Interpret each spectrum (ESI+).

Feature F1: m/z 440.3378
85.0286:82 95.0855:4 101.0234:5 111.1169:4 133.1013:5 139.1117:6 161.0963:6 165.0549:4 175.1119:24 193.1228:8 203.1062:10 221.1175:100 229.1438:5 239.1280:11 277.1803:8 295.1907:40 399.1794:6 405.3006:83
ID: Best ion formula, uncertain: C25H46NO5+. Elutes at 676 s.
Peak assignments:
  85.0286 C4H5O2+
  95.0855 C7H11+
  101.0234 C4H5O3+
  111.1169 C8H15+
  133.1013 C10H13+
  139.1117 C9H15O+
  161.0963 C11H13O+
  175.1119 C12H15O+
  193.1228 C12H17O2+
  203.1062 C13H15O2+
  221.1175 C13H17O3+
  229.1438 C12H21O4+
  239.1280 C13H19O4+
  295.1907 C17H27O4+
  405.3006 C25H41O4+

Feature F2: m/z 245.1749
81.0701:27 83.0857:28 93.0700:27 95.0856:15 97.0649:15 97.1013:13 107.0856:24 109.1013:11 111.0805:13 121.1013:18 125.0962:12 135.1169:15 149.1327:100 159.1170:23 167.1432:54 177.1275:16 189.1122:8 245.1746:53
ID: Level 3: related to the [M+H]+ ion of Dodecanedioic acid, O=C(O)CCCCCCCCCCC(=O)O, with +CH2 (+14.0157 Da). So [M+H]+ of C13H24O4. Most simply one more CH2 (methylated form or homolog), position undetermined. The link is tentative. Elutes at 613 s.
Peak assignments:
  81.0701 C6H9+
  83.0857 C6H11+
  93.0700 C7H9+
  95.0856 C7H11+
  97.0649 C6H9O+
  97.1013 C7H13+
  107.0856 C8H11+
  109.1013 C8H13+
  111.0805 C7H11O+
  121.1013 C9H13+
  125.0962 C8H13O+
  135.1169 C10H15+
  149.1327 C11H17+
  159.1170 C12H15+
  167.1432 C11H19O+
  177.1275 C12H17O+
  245.1746 C13H25O4+ (precursor)

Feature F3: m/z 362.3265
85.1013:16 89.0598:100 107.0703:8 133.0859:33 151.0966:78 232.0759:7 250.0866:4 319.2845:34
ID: The ion is C20H44NO4+. Elutes at 684 s.
Peak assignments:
  85.1013 C6H13+
  107.0703 C4H11O3+
  151.0966 C6H15O4+
  319.2845 C18H39O4+

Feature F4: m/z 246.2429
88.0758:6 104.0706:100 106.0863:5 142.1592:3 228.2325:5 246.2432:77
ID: The ion is C14H32NO2+. Likely class: Fatty Acyls. Elutes at 481 s.
Peak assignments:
  228.2325 C14H30NO+
  246.2432 C14H32NO2+ (precursor)

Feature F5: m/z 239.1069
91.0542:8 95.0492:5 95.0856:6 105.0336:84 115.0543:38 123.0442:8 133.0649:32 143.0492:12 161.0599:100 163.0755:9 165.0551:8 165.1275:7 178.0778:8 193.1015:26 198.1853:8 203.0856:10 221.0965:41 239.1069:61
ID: Ion C16H15O2+, likely [M+H]+ of C16H14O2; structure open. Elutes at 619 s.
Peak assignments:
  91.0542 C7H7+
  95.0492 C6H7O+
  105.0336 C7H5O+
  115.0543 C9H7+
  123.0442 C7H7O2+
  133.0649 C9H9O+
  143.0492 C10H7O+
  161.0599 C10H9O2+
  163.0755 C10H11O2+
  193.1015 C15H13+
  203.0856 C16H11+
  221.0965 C16H13O+
  239.1069 C16H15O2+ (precursor)
Ranked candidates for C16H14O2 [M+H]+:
  0.06 1,2-Dibenzoylethane, O=C(CCC(=O)c1ccccc1)c1ccccc1
  0.04 Cicloprofen, CC(C(=O)O)c1ccc2c(c1)Cc1ccccc1-2
  0.90 something else

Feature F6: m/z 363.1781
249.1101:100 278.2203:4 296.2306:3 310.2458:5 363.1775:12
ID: Ion C18H28NaO6+, likely [M+Na]+ of C18H28O6; structure open. Elutes at 613 s.
Peak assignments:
  249.1101 C12H18NaO4+
  363.1775 C18H28NaO6+ (precursor)

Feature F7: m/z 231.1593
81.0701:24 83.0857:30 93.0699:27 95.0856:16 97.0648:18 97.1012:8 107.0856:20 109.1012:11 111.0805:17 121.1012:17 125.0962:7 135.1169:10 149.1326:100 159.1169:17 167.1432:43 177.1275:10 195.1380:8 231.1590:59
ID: [M+H]+ of Dodecanedioic acid (C12H22O4); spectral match. O=C(O)CCCCCCCCCCC(=O)O The spectrum does not place double bonds or branches. Belongs to Lipids and lipid-like molecules / Fatty Acyls. Elutes at 526 s.
Peak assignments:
  81.0701 C6H9+
  83.0857 C6H11+
  93.0699 C7H9+
  95.0856 C7H11+
  97.0648 C6H9O+
  97.1012 C7H13+
  107.0856 C8H11+
  109.1012 C8H13+
  111.0805 C7H11O+
  121.1012 C9H13+
  125.0962 C8H13O+
  135.1169 C10H15+
  149.1326 C11H17+
  159.1169 C12H15+
  167.1432 C11H19O+
  177.1275 C12H17O+
  195.1380 C12H19O2+
  231.1590 C12H23O4+ (precursor)

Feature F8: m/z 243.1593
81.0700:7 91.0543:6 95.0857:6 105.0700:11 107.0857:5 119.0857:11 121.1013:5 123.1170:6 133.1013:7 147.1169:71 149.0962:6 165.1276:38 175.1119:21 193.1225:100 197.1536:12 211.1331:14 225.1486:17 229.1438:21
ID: Level 3: related to the [M+H]+ ion of Methyl jasmonate, CCC=CCC1C(=O)CCC1CC(=O)OC, with +H2O (+18.0106 Da). Ion formula C13H23O4+. The scaffold is a hypothesis. Elutes at 569 s.
Peak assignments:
  81.0700 C6H9+
  91.0543 C7H7+
  95.0857 C7H11+
  105.0700 C8H9+
  107.0857 C8H11+
  119.0857 C9H11+
  121.1013 C9H13+
  123.1170 C9H15+
  133.1013 C10H13+
  147.1169 C11H15+
  149.0962 C10H13O+
  165.1276 C11H17O+
  175.1119 C12H15O+
  193.1225 C12H17O2+
  211.1331 C12H19O3+
  225.1486 C13H21O3+

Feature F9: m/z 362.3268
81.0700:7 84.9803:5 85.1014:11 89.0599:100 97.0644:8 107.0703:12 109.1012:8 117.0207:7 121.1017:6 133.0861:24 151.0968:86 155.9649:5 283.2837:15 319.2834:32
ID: The ion is C20H44NO4+. Likely class: Organooxygen compounds. Elutes at 719 s.
Peak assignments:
  81.0700 C6H9+
  85.1014 C6H13+
  97.0644 C6H9O+
  107.0703 C4H11O3+
  109.1012 C8H13+
  121.1017 C9H13+
  151.0968 C6H15O4+

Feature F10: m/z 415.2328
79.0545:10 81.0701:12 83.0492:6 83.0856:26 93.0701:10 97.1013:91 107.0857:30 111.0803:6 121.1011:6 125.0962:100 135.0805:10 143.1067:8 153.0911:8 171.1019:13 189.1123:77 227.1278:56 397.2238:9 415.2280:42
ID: The ion is C21H35O8+. Elutes at 527 s.
Peak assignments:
  79.0545 C6H7+
  81.0701 C6H9+
  83.0492 C5H7O+
  83.0856 C6H11+
  93.0701 C7H9+
  97.1013 C7H13+
  107.0857 C8H11+
  111.0803 C7H11O+
  121.1011 C9H13+
  125.0962 C8H13O+
  135.0805 C9H11O+
  143.1067 C8H15O2+
  153.0911 C9H13O2+
  171.1019 C9H15O3+
  189.1123 C9H17O4+
  227.1278 C12H19O4+

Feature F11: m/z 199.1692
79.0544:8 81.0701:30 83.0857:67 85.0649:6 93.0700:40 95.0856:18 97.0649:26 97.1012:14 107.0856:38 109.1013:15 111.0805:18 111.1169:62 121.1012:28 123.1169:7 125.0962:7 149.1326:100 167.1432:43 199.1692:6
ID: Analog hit: FA 14:1 methyl ester | [M+H]+ | delta -42.0470 | -C3H6. That gives C12H22O2 ([M+H]+). Likely change: C3H6 fewer (shorter chain). The formula is firmer than the structure. Elutes at 616 s.
Peak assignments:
  79.0544 C6H7+
  81.0701 C6H9+
  83.0857 C6H11+
  93.0700 C7H9+
  95.0856 C7H11+
  97.0649 C6H9O+
  97.1012 C7H13+
  107.0856 C8H11+
  109.1013 C8H13+
  111.0805 C7H11O+
  111.1169 C8H15+
  121.1012 C9H13+
  123.1169 C9H15+
  125.0962 C8H13O+
  149.1326 C11H17+
  167.1432 C11H19O+
  199.1692 C12H23O2+ (precursor)

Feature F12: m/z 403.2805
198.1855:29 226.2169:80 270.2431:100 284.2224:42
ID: Ion C20H39N2O6+, likely [M+H]+ of C20H38N2O6; structure open. Elutes at 542 s.
Peak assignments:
  198.1855 C12H24NO+
  226.2169 C14H28NO+
  270.2431 C16H32NO2+
  284.2224 C16H30NO3+
Ranked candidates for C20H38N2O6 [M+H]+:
  0.28 CCCCCCCCCCCC(=O)N(CCO)CCN(CC(=O)O)CC(=O)O
  0.08 CCCCCCCCCCCC(=O)NCCN(CCOCC(=O)O)CC(=O)O
  0.64 something else

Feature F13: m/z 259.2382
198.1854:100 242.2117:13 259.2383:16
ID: Ion C14H31N2O2+, likely [M+H]+ of C14H30N2O2; structure open. Elutes at 458 s.
Peak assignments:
  198.1854 C12H24NO+
  242.2117 C14H28NO2+
  259.2383 C14H31N2O2+ (precursor)
Ranked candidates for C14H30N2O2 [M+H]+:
  0.15 N-[2-(2-hydroxyethylamino)ethyl]decanamide, CCCCCCCCCC(=O)NCCNCCO
  0.85 something else

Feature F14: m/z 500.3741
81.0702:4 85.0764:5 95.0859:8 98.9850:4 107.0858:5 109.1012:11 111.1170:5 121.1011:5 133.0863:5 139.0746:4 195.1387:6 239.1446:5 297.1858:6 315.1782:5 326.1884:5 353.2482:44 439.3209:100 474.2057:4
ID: The ion is C31H50NO4+. Elutes at 697 s.
Peak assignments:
  81.0702 C6H9+
  95.0859 C7H11+
  107.0858 C8H11+
  109.1012 C8H13+
  111.1170 C8H15+
  121.1011 C9H13+
  139.0746 C8H11O2+
  195.1387 C12H19O2+
  297.1858 C20H25O2+
  353.2482 C24H33O2+
  439.3209 C29H43O3+

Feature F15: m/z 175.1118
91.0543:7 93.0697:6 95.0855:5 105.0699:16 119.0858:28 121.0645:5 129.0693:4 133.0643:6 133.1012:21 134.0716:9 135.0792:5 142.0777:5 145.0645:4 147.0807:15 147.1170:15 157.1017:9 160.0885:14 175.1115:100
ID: The ion is C12H15O+. Elutes at 654 s.
Peak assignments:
  91.0543 C7H7+
  93.0697 C7H9+
  95.0855 C7H11+
  105.0699 C8H9+
  119.0858 C9H11+
  121.0645 C8H9O+
  129.0693 C10H9+
  133.0643 C9H9O+
  133.1012 C10H13+
  142.0777 C11H10+•
  145.0645 C10H9O+
  147.0807 C10H11O+
  147.1170 C11H15+
  157.1017 C12H13+
  160.0885 C11H12O+•
  175.1115 C12H15O+ (precursor)

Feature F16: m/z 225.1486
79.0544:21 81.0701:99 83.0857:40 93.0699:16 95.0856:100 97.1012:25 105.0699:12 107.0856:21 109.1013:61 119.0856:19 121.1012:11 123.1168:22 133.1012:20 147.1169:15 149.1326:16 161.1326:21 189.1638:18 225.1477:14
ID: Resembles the [M+H-H2O]+ spectrum of Brassylic acid (O=C(O)CCCCCCCCCCCC(=O)O, m/z 227.1642); the precursor differs by -H2. That gives C13H21O3+. The scaffold is a hypothesis. Elutes at 616 s.
Peak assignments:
  79.0544 C6H7+
  81.0701 C6H9+
  83.0857 C6H11+
  93.0699 C7H9+
  95.0856 C7H11+
  97.1012 C7H13+
  105.0699 C8H9+
  107.0856 C8H11+
  109.1013 C8H13+
  119.0856 C9H11+
  121.1012 C9H13+
  123.1168 C9H15+
  133.1012 C10H13+
  147.1169 C11H15+
  149.1326 C11H17+
  161.1326 C12H17+
  225.1477 C13H21O3+ (precursor)

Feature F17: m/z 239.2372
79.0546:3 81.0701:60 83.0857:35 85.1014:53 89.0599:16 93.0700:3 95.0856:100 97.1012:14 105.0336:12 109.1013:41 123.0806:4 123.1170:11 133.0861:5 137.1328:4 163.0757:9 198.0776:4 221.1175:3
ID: The ion is C16H31O+. Elutes at 719 s.
Peak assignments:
  81.0701 C6H9+
  83.0857 C6H11+
  85.1014 C6H13+
  95.0856 C7H11+
  97.1012 C7H13+
  109.1013 C8H13+
  123.1170 C9H15+
  137.1328 C10H17+

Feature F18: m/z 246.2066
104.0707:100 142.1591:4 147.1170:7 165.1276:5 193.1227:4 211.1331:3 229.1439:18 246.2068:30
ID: The ion is C13H28NO3+. Elutes at 478 s.
Peak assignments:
  104.0707 C4H10NO2+
  147.1170 C11H15+
  165.1276 C11H17O+
  246.2068 C13H28NO3+ (precursor)

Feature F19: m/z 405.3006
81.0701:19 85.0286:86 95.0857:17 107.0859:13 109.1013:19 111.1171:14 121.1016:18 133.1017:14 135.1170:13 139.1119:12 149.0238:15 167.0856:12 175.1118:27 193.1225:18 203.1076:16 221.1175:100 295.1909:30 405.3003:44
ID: Best ion formula, uncertain: C25H41O4+. Elutes at 676 s.
Peak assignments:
  81.0701 C6H9+
  85.0286 C4H5O2+
  95.0857 C7H11+
  107.0859 C8H11+
  109.1013 C8H13+
  111.1171 C8H15+
  121.1016 C9H13+
  133.1017 C10H13+
  135.1170 C10H15+
  139.1119 C9H15O+
  149.0238 C8H5O3+
  167.0856 C13H11+
  175.1118 C12H15O+
  193.1225 C12H17O2+
  203.1076 C13H15O2+
  221.1175 C13H17O3+
  295.1909 C17H27O4+
  405.3003 C25H41O4+ (precursor)

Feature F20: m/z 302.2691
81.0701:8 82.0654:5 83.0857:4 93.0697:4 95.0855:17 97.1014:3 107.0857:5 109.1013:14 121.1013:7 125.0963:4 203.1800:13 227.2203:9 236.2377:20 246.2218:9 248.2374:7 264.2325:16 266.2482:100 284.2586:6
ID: The ion is C17H36NO3+. Elutes at 551 s.
Peak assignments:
  81.0701 C6H9+
  82.0654 C5H8N+
  83.0857 C6H11+
  95.0855 C7H11+
  107.0857 C8H11+
  109.1013 C8H13+
  121.1013 C9H13+
  125.0963 C8H13O+
  203.1800 C15H23+
  236.2377 C16H30N+
  248.2374 C17H30N+
  266.2482 C17H32NO+
  284.2586 C17H34NO2+

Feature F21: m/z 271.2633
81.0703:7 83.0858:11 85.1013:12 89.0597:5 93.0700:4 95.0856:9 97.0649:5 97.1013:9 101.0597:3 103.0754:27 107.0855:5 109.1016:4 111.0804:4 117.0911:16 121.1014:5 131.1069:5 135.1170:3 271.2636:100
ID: Ion C17H35O2+, likely [M+H]+ of C17H34O2; structure open. Likely class: Fatty Acyls. Elutes at 775 s.
Peak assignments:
  81.0703 C6H9+
  83.0858 C6H11+
  85.1013 C6H13+
  93.0700 C7H9+
  95.0856 C7H11+
  97.0649 C6H9O+
  97.1013 C7H13+
  101.0597 C5H9O2+
  103.0754 C5H11O2+
  107.0855 C8H11+
  109.1016 C8H13+
  111.0804 C7H11O+
  117.0911 C6H13O2+
  121.1014 C9H13+
  131.1069 C7H15O2+
  135.1170 C10H15+
  271.2636 C17H35O2+ (precursor)
Ranked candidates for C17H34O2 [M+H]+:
  0.19 Methyl hexadecanoate, CCCCCCCCCCCCCCCC(=O)OC
  0.81 something else

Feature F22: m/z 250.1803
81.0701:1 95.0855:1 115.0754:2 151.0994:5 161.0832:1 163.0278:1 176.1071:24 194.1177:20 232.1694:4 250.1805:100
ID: Ion C15H24NO2+, likely [M+H]+ of C15H23NO2; structure open. Elutes at 617 s.
Peak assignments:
  115.0754 C6H11O2+
  151.0994 C9H13NO+•
  176.1071 C11H14NO+
  194.1177 C11H16NO2+
  232.1694 C15H22NO+
  250.1805 C15H24NO2+ (precursor)

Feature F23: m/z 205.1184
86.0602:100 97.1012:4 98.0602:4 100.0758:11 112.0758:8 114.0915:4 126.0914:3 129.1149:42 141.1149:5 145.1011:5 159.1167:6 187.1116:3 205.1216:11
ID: Ion C8H17N2O4+, likely [M+H]+ of C8H16N2O4; structure open. Elutes at 458 s.
Peak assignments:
  86.0602 C4H8NO+
  97.1012 C7H13+
  100.0758 C5H10NO+
  112.0758 C6H10NO+
  114.0915 C6H12NO+
Ranked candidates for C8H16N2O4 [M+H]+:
  0.18 (8-amino-8-oxooctyl) nitrate, NC(=O)CCCCCCCO[N+](=O)[O-]
  0.82 something else

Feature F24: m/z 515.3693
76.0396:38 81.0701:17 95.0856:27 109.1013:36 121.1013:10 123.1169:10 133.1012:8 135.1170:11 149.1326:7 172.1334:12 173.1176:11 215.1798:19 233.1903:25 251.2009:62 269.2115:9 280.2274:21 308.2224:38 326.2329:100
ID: Ion C27H51N2O7+, likely [M+NH4]+ of C27H47NO7; structure open. Likely class: Carboxylic acids and derivatives. Elutes at 528 s.
Peak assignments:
  76.0396 C2H6NO2+
  81.0701 C6H9+
  95.0856 C7H11+
  109.1013 C8H13+
  121.1013 C9H13+
  123.1169 C9H15+
  133.1012 C10H13+
  135.1170 C10H15+
  149.1326 C11H17+
  172.1334 C9H18NO2+
  173.1176 C9H17O3+
  215.1798 C16H23+
  233.1903 C16H25O+
  251.2009 C16H27O2+
  269.2115 C16H29O3+
  280.2274 C17H30NO2+
  308.2224 C18H30NO3+
  326.2329 C18H32NO4+

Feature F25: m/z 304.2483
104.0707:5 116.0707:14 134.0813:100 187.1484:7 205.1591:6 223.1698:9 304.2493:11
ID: Best ion formula, uncertain: C16H34NO4+. Elutes at 494 s.
Peak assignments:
  104.0707 C4H10NO2+
  116.0707 C5H10NO2+
  134.0813 C5H12NO3+
  187.1484 C14H19+
  205.1591 C14H21O+
  223.1698 C14H23O2+
  304.2493 C16H34NO4+ (precursor)

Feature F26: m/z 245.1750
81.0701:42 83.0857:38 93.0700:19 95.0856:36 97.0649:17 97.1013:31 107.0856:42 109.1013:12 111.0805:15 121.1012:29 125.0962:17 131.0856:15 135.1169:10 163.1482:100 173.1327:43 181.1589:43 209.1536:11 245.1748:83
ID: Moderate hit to Brassylic acid, O=C(O)CCCCCCCCCCCC(=O)O; C13H24O4 as [M+H]+. The formula is firmer than the structure. The spectrum does not place double bonds or branches. Belongs to Fatty Acyls. Elutes at 569 s.
Peak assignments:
  81.0701 C6H9+
  83.0857 C6H11+
  93.0700 C7H9+
  95.0856 C7H11+
  97.0649 C6H9O+
  97.1013 C7H13+
  107.0856 C8H11+
  109.1013 C8H13+
  111.0805 C7H11O+
  121.1012 C9H13+
  125.0962 C8H13O+
  131.0856 C10H11+
  135.1169 C10H15+
  163.1482 C12H19+
  173.1327 C13H17+
  181.1589 C12H21O+
  209.1536 C13H21O2+
  245.1748 C13H25O4+ (precursor)

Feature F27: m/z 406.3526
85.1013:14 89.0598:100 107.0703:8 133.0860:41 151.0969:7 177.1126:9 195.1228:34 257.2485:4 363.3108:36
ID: The ion is C22H48NO5+. Elutes at 686 s.
Peak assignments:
  85.1013 C6H13+
  107.0703 C4H11O3+
  151.0969 C6H15O4+
  195.1228 C8H19O5+
  257.2485 C16H33O2+
  363.3108 C20H43O5+

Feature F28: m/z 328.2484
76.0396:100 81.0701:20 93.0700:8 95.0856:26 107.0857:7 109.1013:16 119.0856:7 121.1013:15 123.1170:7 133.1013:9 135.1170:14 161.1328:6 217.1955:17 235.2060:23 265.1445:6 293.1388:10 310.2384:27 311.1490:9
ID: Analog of 3-hydroxytetradecanoyl glycine (CCCCCCCCCCCC(O)CC(=O)NCC(=O)O); mass difference +26.0157, +C2H2. Formula C18H33NO4, [M+H]+. Suggests C2H2 more (two carbons and a double bond). The formula is firmer than the structure. Elutes at 447 s.
Peak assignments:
  76.0396 C2H6NO2+
  81.0701 C6H9+
  93.0700 C7H9+
  95.0856 C7H11+
  107.0857 C8H11+
  109.1013 C8H13+
  119.0856 C9H11+
  121.1013 C9H13+
  123.1170 C9H15+
  133.1013 C10H13+
  135.1170 C10H15+
  161.1328 C12H17+
  217.1955 C16H25+
  235.2060 C16H27O+
  310.2384 C18H32NO3+

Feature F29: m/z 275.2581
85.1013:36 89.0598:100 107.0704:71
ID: The ion is C16H35O3+. Elutes at 685 s.
Peak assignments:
  85.1013 C6H13+
  107.0704 C4H11O3+

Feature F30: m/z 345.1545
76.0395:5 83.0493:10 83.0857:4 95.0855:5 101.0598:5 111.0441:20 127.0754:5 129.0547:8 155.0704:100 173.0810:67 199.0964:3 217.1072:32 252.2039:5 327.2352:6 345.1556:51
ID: The ion is C16H25O8+. Elutes at 515 s.
Peak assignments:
  83.0493 C5H7O+
  95.0855 C7H11+
  101.0598 C5H9O2+
  111.0441 C6H7O2+
  127.0754 C7H11O2+
  129.0547 C6H9O3+
  155.0704 C8H11O3+
  173.0810 C8H13O4+
  217.1072 C10H17O5+
  345.1556 C16H25O8+ (precursor)

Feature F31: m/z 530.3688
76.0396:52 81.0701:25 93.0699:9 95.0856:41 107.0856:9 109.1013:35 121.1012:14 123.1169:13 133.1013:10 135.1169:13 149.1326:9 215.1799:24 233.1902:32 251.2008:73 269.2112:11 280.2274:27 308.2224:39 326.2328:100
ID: Ion C28H52NO8+, likely [M+H]+ of C28H51NO8; structure open. Likely class: Carboxylic acids and derivatives. Elutes at 621 s.
Peak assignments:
  76.0396 C2H6NO2+
  81.0701 C6H9+
  93.0699 C7H9+
  95.0856 C7H11+
  107.0856 C8H11+
  109.1013 C8H13+
  121.1012 C9H13+
  123.1169 C9H15+
  133.1013 C10H13+
  135.1169 C10H15+
  149.1326 C11H17+
  215.1799 C16H23+
  233.1902 C16H25O+
  251.2008 C16H27O2+
  269.2112 C16H29O3+
  280.2274 C17H30NO2+
  308.2224 C18H30NO3+
  326.2328 C18H32NO4+

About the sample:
Source given for the study: environmental samples
Mass spectrometer: Q Exactive
Extract: solid phase extraction (PPL), methanol
Method: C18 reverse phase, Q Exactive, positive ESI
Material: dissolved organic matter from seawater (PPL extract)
Data set: Lab ETNP 2017 and 2018
Tags: DOM, marine metabolomes
Repository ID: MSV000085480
